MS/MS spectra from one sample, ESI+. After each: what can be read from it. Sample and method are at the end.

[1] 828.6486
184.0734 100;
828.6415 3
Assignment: Tentative composition C47H91NO8P+.
Peaks: 184.0734 = C5H15NO4P+ | 828.6415 = C47H91NO8P+ precursor

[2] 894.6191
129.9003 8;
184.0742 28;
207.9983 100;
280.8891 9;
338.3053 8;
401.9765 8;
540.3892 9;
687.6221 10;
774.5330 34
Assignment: C48H90NNaO10P+; most likely C48H90NO10P as [M+Na]+. No structure assigned. Estimated probability 0.95.
Peaks: 207.9983 = C3H8NNaO6P+ | 338.3053 = C21H40NO2+

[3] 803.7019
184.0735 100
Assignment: C46H96N2O6P+; most likely C46H95N2O6P as [M+H]+. No structure assigned. Class: Sphingolipids. Estimated probability 0.98.
Peaks: 184.0735 = C5H15NO4P+

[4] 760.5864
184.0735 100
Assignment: C42H83NO8P+; most likely C42H82NO8P as [M+H]+. No structure assigned. Estimated probability 0.95.
Peaks: 184.0735 = C5H15NO4P+

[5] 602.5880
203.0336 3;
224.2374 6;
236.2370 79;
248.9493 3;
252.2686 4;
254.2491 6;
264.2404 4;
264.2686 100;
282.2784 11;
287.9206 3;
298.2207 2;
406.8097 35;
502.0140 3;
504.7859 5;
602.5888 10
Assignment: The ion is C40H76NO2+. Class: Sphingolipids. Estimated probability 0.98.
Peaks: 224.2374 = C15H30N+ | 236.2370 = C16H30N+ | 252.2686 = C17H34N+ | 254.2491 = C16H32NO+ | 264.2686 = C18H34N+ | 282.2784 = C18H36NO+ | 602.5888 = C40H76NO2+ precursor

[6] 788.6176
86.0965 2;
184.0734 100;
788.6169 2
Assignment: Lipid PC 36:1 (C44H86NO8P, [M+H]+); chains and positions are not fixed. Estimated probability 0.97.
Peaks: 184.0734 = C5H15NO4P+ | 788.6169 = C44H87NO8P+ precursor

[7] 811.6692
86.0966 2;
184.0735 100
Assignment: Lipid SM 42:3;O2 (C47H91N2O6P, [M+H]+); chains and positions are not fixed. Estimated probability 1.00.
Peaks: 184.0735 = C5H15NO4P+

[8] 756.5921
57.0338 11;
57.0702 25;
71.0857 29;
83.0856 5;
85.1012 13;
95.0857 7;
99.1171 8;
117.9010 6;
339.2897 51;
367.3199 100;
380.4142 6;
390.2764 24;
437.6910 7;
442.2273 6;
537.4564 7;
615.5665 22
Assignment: C43H83NO7P+; most likely C43H82NO7P as [M+H]+. No structure assigned. Class: Glycerophospholipids. Estimated probability 0.95.
Peaks: 57.0338 = C3H5O+ | 57.0702 = C4H9+ | 71.0857 = C5H11+ | 83.0856 = C6H11+ | 85.1012 = C6H13+ | 95.0857 = C7H11+ | 99.1171 = C7H15+ | 339.2897 = C21H39O3+ | 367.3199 = C23H43O3+ | 390.2764 = C20H41NO4P+

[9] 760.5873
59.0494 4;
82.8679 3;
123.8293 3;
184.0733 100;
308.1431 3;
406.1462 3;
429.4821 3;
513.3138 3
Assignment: Level 3: PC 34:1 | C42H82NO8P | [M+H]+. Sum composition; the individual chains are not resolved.
Peaks: 184.0733 = C5H15NO4P+

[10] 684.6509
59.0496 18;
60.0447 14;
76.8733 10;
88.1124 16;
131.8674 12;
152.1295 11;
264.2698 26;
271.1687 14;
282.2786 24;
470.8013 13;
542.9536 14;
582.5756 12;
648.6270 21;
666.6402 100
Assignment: C42H86NO5+; most likely C42H85NO5 as [M+H]+. No structure assigned. Class: Sphingolipids. Estimated probability 0.98.
Peaks: 59.0496 = C3H7O+ | 60.0447 = C2H6NO+ | 88.1124 = C5H14N+ | 264.2698 = C18H34N+ | 282.2786 = C18H36NO+ | 582.5756 = C41H74O+• | 648.6270 = C42H82NO3+ loss of 2 H2O | 666.6402 = C42H84NO4+ loss of H2O

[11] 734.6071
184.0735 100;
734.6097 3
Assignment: C41H85NO7P+; most likely C41H84NO7P as [M+H]+. No structure assigned. Class: Glycerophospholipids. Estimated probability 0.98.
Peaks: 184.0735 = C5H15NO4P+ | 734.6097 = C41H85NO7P+ precursor

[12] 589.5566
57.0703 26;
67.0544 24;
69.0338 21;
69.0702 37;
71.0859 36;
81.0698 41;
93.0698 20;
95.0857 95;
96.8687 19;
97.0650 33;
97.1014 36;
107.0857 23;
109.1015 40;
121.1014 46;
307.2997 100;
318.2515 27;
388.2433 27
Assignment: Tentative composition C39H73O3+. Estimated probability 0.89.
Peaks: 57.0703 = C4H9+ | 67.0544 = C5H7+ | 69.0338 = C4H5O+ | 69.0702 = C5H9+ | 71.0859 = C5H11+ | 81.0698 = C6H9+ | 93.0698 = C7H9+ | 95.0857 = C7H11+ | 97.0650 = C6H9O+ | 97.1014 = C7H13+ | 107.0857 = C8H11+ | 109.1015 = C8H13+ | 121.1014 = C9H13+ | 307.2997 = C21H39O+

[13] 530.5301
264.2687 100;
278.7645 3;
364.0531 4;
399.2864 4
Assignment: The ion is C36H68NO+. Estimated probability 0.99.
Peaks: 264.2687 = C18H34N+

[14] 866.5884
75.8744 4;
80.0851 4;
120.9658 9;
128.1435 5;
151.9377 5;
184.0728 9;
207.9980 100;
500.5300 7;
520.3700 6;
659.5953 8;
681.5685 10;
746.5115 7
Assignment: Lipid PS 40:2 (C46H86NO10P, [M+Na]+); chains and positions are not fixed. Estimated probability 0.90.
Peaks: 128.1435 = C8H18N+ | 207.9980 = C3H8NNaO6P+

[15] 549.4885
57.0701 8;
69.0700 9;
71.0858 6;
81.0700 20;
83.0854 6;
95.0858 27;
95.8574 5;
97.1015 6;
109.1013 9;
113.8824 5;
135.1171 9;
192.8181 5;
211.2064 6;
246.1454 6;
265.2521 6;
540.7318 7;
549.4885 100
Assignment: C35H65O4+; most likely C35H66O5 as [M+H-H2O]+. No structure assigned. Estimated probability 0.99.
Peaks: 57.0701 = C4H9+ | 69.0700 = C5H9+ | 71.0858 = C5H11+ | 81.0700 = C6H9+ | 83.0854 = C6H11+ | 95.0858 = C7H11+ | 97.1015 = C7H13+ | 109.1013 = C8H13+ | 135.1171 = C10H15+ | 211.2064 = C14H27O+ | 265.2521 = C18H33O+ | 549.4885 = C35H65O4+ precursor

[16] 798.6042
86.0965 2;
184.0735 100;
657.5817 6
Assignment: The ion is C45H85NO8P+. Class: Glycerophospholipids. Estimated probability 1.00.
Peaks: 184.0735 = C5H15NO4P+ | 657.5817 = C43H77O4+ loss of C2H8NO4P

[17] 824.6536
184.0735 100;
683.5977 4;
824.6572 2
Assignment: C48H91NO7P+; most likely C48H90NO7P as [M+H]+. No structure assigned. Class: Glycerophospholipids. Estimated probability 1.00.
Peaks: 184.0735 = C5H15NO4P+ | 683.5977 = C45H79O4+ loss of C3H12NO3P | 824.6572 = C48H91NO7P+ precursor

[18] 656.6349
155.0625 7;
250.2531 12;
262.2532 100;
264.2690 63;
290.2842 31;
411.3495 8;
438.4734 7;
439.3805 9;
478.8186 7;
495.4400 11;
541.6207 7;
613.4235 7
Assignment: Cer 44:3;O2, C44H83NO3, [M+H-H2O]+; ceramide by its class-specific fragments. Sum composition; the individual chains are not resolved.
Peaks: 250.2531 = C17H32N+ | 262.2532 = C18H32N+ | 264.2690 = C18H34N+ | 290.2842 = C20H36N+

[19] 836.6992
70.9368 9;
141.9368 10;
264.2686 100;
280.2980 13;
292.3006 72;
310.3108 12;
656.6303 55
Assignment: HexCer 44:3;O2, C50H93NO8, [M+H]+; hexosylceramide by its class-specific fragments. Only the total of carbons and double bonds is known.
Peaks: 264.2686 = C18H34N+ | 292.3006 = C20H38N+ | 310.3108 = C20H40NO+

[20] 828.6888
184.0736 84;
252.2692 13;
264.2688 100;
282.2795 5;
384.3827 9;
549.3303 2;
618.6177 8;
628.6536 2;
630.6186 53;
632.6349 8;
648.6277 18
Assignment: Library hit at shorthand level: HexCer 42:1;O3 | C48H93NO9 | [M+H]+. Only the total of carbons and double bonds is known. (hexosylceramide).
Peaks: 184.0736 = C9H12O4+• | 252.2692 = C17H34N+ | 264.2688 = C18H34N+ | 618.6177 = C41H80NO2+ | 630.6186 = C42H80NO2+ loss of C6H14O7

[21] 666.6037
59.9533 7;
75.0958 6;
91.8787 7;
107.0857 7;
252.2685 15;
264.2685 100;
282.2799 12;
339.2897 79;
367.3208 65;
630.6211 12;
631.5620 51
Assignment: The ion is C41H80NO5+. Estimated probability 1.00.
Peaks: 107.0857 = C8H11+ | 252.2685 = C17H34N+ | 264.2685 = C18H34N+ | 282.2799 = C18H36NO+ | 339.2897 = C21H39O3+ | 367.3208 = C23H43O3+

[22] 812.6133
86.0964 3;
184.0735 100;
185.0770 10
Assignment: Lipid: PC 38:3 (C46H86NO8P, [M+H]+). Only the total of carbons and double bonds is known.
Peaks: 184.0735 = C5H15NO4P+

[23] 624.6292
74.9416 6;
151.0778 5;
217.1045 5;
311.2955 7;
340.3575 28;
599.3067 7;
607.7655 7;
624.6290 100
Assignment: The ion is C40H82NO3+. Estimated probability 0.93.
Peaks: 311.2955 = C20H39O2+ | 340.3575 = C22H46NO+ | 624.6290 = C40H82NO3+ precursor

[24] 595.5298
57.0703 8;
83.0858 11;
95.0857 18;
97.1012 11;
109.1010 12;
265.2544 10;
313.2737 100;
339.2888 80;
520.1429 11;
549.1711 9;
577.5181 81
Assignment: Tentative composition C37H71O5+.
Peaks: 57.0703 = C4H9+ | 83.0858 = C6H11+ | 95.0857 = C7H11+ | 97.1012 = C7H13+ | 109.1010 = C8H13+ | 313.2737 = C19H37O3+ | 339.2888 = C21H39O3+ | 577.5181 = C37H69O4+ loss of H2O

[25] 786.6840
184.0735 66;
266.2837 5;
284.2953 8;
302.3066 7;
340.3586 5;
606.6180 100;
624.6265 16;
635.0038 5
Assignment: [M+H]+ of HexCer 40:0;O2, C46H91NO8; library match, given at the level the spectrum supports.
Peaks: 184.0735 = C9H12O4+• | 266.2837 = C18H36N+ | 284.2953 = C18H38NO+ | 302.3066 = C18H40NO2+ | 340.3586 = C22H46NO+ | 606.6180 = C40H80NO2+ loss of C6H12O6 | 624.6265 = C40H82NO3+ loss of C6H10O5

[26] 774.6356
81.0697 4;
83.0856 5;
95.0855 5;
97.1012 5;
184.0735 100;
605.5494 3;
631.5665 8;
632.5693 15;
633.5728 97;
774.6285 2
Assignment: ether phosphatidylcholine; PC O-36:1; C44H88NO7P; [M+H]+.
Peaks: 83.0856 = C6H11+ | 95.0855 = C7H11+ | 97.1012 = C7H13+ | 184.0735 = C5H15NO4P+ | 631.5665 = C41H75O4+ loss of C3H14NO3P

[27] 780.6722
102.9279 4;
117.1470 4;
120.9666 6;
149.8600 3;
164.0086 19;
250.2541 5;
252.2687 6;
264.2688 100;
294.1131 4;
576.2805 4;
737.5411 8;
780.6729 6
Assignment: C47H90NO7+; most likely C47H91NO8 as [M+H-H2O]+. No structure assigned. Estimated probability 0.95.
Peaks: 250.2541 = C17H32N+ | 252.2687 = C17H34N+ | 264.2688 = C18H34N+ | 780.6729 = C47H90NO7+ precursor

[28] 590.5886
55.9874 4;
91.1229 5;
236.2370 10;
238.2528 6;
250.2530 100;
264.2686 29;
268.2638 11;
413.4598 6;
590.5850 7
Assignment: C39H76NO2+; most likely C39H77NO3 as [M+H-H2O]+. No structure assigned. Class: Sphingolipids. Estimated probability 0.96.
Peaks: 236.2370 = C16H30N+ | 238.2528 = C16H32N+ | 250.2530 = C17H32N+ | 264.2686 = C18H34N+ | 268.2638 = C17H34NO+ | 590.5850 = C39H76NO2+ precursor

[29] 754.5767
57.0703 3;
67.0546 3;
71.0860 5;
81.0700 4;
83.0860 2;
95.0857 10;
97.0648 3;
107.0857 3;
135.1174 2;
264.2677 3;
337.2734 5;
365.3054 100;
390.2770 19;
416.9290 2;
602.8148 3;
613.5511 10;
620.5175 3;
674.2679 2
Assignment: Lipid PE O-38:4 (C43H80NO7P, [M+H]+); chains and positions are not fixed. Estimated probability 0.91.
Peaks: 71.0860 = C5H11+ | 81.0700 = C6H9+ | 95.0857 = C7H11+ | 337.2734 = C21H37O3+ | 365.3054 = C23H41O3+ | 390.2770 = C20H41NO4P+

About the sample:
Organism: Homo sapiens
Instrument: Thermo Q Exactive Orbitrap
Study design: Lipidomics of prostate cancer 22Rv1 cells comparing control with two CRISPR knockouts of THEM6, a gene linked to treatment resistance and lipid homeostasis. Each cell line was extracted in three biological replicates with three technical injections each.
Strain: 22Rv1
Extract: butanol-methanol 1:1
Material: prostate cancer cells
Genotype: wild type control
Run details: condition: 22rv1_CTL
Data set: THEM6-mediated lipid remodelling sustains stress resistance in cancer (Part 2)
